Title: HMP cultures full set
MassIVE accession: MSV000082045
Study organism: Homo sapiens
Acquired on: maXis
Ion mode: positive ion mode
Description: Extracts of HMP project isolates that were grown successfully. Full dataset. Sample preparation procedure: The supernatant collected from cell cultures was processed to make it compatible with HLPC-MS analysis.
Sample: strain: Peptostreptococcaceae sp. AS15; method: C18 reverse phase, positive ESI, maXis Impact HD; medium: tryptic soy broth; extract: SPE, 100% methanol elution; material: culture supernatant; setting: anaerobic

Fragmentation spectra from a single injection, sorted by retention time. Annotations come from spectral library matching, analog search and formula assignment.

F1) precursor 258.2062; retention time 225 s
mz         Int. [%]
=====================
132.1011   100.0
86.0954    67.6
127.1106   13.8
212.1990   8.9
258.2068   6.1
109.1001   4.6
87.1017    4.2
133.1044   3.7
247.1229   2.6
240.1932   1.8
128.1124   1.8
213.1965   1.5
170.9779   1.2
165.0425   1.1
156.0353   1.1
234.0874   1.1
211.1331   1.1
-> Ion C14H28NO3+, likely [M+H]+ of C14H27NO3; structure open.
Candidates for C14H27NO3 [M+H]+, with the chance of each: 0.14 Leu-C8:0, CCCCCCCC(=O)NC(CC(C)C)C(=O)O; 0.06 3-methyl-2-(octanoylamino)pentanoic acid, CCCCCCCC(=O)NC(C(=O)O)C(C)CC (in silico); 0.80 not listed
Fragment ions: m/z 86.0954 C5H12N+; m/z 109.1001 C8H13+; m/z 127.1106 C8H15O+; m/z 132.1011 C6H14NO2+; m/z 258.2068 C14H28NO3+ (precursor)

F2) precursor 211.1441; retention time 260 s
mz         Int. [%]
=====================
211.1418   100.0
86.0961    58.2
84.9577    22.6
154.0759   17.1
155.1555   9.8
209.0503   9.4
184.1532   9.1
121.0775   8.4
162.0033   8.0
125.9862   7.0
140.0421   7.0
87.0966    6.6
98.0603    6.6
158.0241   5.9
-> No confident match or formula.

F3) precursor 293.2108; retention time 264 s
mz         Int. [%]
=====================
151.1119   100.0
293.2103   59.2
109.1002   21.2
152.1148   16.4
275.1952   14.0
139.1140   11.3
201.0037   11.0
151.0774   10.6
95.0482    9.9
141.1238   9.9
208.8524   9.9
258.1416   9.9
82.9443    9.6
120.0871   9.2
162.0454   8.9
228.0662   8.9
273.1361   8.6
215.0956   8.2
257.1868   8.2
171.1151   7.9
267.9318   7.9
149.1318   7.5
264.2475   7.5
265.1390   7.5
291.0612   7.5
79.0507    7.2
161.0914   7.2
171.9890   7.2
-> The ion is C18H29O3+.
Fragment ions: m/z 95.0482 C6H7O+; m/z 109.1002 C8H13+; m/z 149.1318 C11H17+; m/z 151.1119 C10H15O+; m/z 293.2103 C18H29O3+ (precursor)

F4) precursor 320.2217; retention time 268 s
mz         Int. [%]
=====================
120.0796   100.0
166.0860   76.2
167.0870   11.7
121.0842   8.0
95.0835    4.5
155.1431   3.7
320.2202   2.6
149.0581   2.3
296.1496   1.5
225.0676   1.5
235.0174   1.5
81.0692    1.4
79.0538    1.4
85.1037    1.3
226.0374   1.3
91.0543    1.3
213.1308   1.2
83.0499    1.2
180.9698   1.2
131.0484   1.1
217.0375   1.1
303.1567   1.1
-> Phe-C10:0, C19H29NO3, [M+H]+, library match (level 2). SMILES CCCCCCCCCC(=O)NC(Cc1ccccc1)C(=O)O.
Fragment ions: m/z 81.0692 C6H9+; m/z 131.0484 C9H7O+; m/z 155.1431 C10H19O+; m/z 166.0860 C9H12NO2+; m/z 320.2202 C19H30NO3+ (precursor)

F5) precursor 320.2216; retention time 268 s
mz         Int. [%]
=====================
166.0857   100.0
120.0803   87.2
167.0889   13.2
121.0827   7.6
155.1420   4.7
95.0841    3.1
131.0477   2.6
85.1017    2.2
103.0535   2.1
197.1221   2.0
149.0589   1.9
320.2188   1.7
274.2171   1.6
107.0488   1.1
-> [M+H]+, C19H29NO3, c1ccc(CC(NC(=O)CCCCCCCCC)C(=O)O)cc1, Phe-C10:0 [level 2].
Fragment ions: m/z 85.1017 C6H13+; m/z 103.0535 C8H7+; m/z 131.0477 C9H7O+; m/z 149.0589 C9H9O2+; m/z 155.1420 C10H19O+; m/z 166.0857 C9H12NO2+; m/z 320.2188 C19H30NO3+ (precursor)
